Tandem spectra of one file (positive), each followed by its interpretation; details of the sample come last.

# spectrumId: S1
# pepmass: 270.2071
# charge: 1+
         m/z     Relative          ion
      55.055            8      C4H7+
      57.071            4
      67.055            6      C5H7+
      71.086            4     C5H11+
      79.055            6      C6H7+
      81.071           12      C6H9+
      83.050          100     C5H7O+
      83.086           12     C6H11+
      85.029            5    C4H5O2+
      85.102            4     C6H13+
      93.070           11      C7H9+
      95.086           28     C7H11+
      97.065            5     C6H9O+
      97.102           18     C7H13+
     107.086            5     C8H11+
     109.102           12     C8H13+
     111.044            9    C6H7O2+
     119.086           12     C9H11+
     121.064            5     C8H9O+
     121.101           18     C9H13+
     135.117            8    C10H15+
     137.060           17    C8H9O2+
     139.075            5   C8H11O2+
     166.160            4
     175.148           26    C13H19+
     189.163            4    C14H21+
     191.179           12    C14H23+
     193.159           19   C13H21O+
     209.190           35   C14H25O+
     210.185           69  C13H24NO+
     235.169           17  C15H23O2+
     252.195           27
Interpretation: Composition C15H28NO3+; not identified further. (p = 1.00). Elutes at 3526 s.

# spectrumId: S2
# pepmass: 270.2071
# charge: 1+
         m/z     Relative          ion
      55.055            9      C4H7+
      57.071            8      C4H9+
      68.044            3
      81.070           10      C6H9+
      83.050          100     C5H7O+
      83.086           14     C6H11+
      85.029            5    C4H5O2+
      95.086           19     C7H11+
      97.066            4     C6H9O+
      97.102           17     C7H13+
     100.040            5   C4H6NO2+
     107.086            9     C8H11+
     109.101            9     C8H13+
     111.044            8    C6H7O2+
     119.086            5     C9H11+
     121.064            5     C8H9O+
     121.101           10     C9H13+
     133.102            6    C10H13+
     135.117            7    C10H15+
     137.059           11    C8H9O2+
     137.133            5    C10H17+
     167.074            5
     175.148           25    C13H19+
     191.180           15    C14H23+
     193.159           17   C13H21O+
     209.190           33   C14H25O+
     210.185           71  C13H24NO+
     217.159            8   C15H21O+
     235.169           14  C15H23O2+
     252.196           18 C15H26NO2+
Interpretation: Composition C15H28NO3+; not identified further. (p = 1.00). Elutes at 3527 s.

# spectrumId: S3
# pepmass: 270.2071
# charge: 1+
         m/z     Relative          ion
      55.055            8
      57.071            9      C4H9+
      81.071           13      C6H9+
      83.050          100     C5H7O+
      83.086           13     C6H11+
      93.070            9      C7H9+
      95.086           26     C7H11+
      97.102           15     C7H13+
     107.086            9     C8H11+
     109.101           10     C8H13+
     111.044            9    C6H7O2+
     119.086           11     C9H11+
     121.065            8     C8H9O+
     121.102           16     C9H13+
     133.101            8    C10H13+
     135.117            7    C10H15+
     137.059            7    C8H9O2+
     175.148           25    C13H19+
     189.164            6    C14H21+
     191.179           11    C14H23+
     193.159           16   C13H21O+
     199.147            6    C15H19+
     209.189           45   C14H25O+
     210.185           70  C13H24NO+
     235.169           15  C15H23O2+
     252.196           17 C15H26NO2+
Interpretation: Composition C15H28NO3+; not identified further. (p = 1.00). Elutes at 3529 s.

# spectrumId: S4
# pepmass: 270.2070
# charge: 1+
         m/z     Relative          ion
      57.071            6
      67.055            8      C5H7+
      69.071            6      C5H9+
      81.070            7      C6H9+
      83.050          100     C5H7O+
      83.086            7     C6H11+
      93.070            6      C7H9+
      95.086           23     C7H11+
      97.102           12     C7H13+
     105.071            6      C8H9+
     109.101           10     C8H13+
     111.044           10    C6H7O2+
     119.086            9     C9H11+
     121.101            7     C9H13+
     133.101            7    C10H13+
     135.117           10    C10H15+
     137.060            7    C8H9O2+
     175.148           31    C13H19+
     191.179           11    C14H23+
     193.159           21   C13H21O+
     194.873            6
     207.174            7   C14H23O+
     209.189           41   C14H25O+
     210.185           77  C13H24NO+
     234.183            6
     235.169           12  C15H23O2+
     252.195           21
Interpretation: Composition C15H28NO3+; not identified further. (p = 1.00). Elutes at 3530 s.

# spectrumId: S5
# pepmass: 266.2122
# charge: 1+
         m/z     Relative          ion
      57.071            6      C4H9+
      62.929            5
      83.086            8     C6H11+
      95.086           11     C7H11+
     109.101            8     C8H13+
     196.206          100   C13H26N+
     224.201           32  C14H26NO+
     225.075            8
     231.174           12   C16H23O+
     249.185           24  C16H25O2+
     260.938            7
Interpretation: Best ion formula, uncertain: C16H28NO2+. (p = 0.90). Elutes at 3549 s.

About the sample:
Organism: Streptomyces coelicolor
MS platform: Diones UltiMate 3000
Preparation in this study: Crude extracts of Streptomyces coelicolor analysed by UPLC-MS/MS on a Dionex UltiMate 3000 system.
Project: Streptomyces data August 2019
Accession: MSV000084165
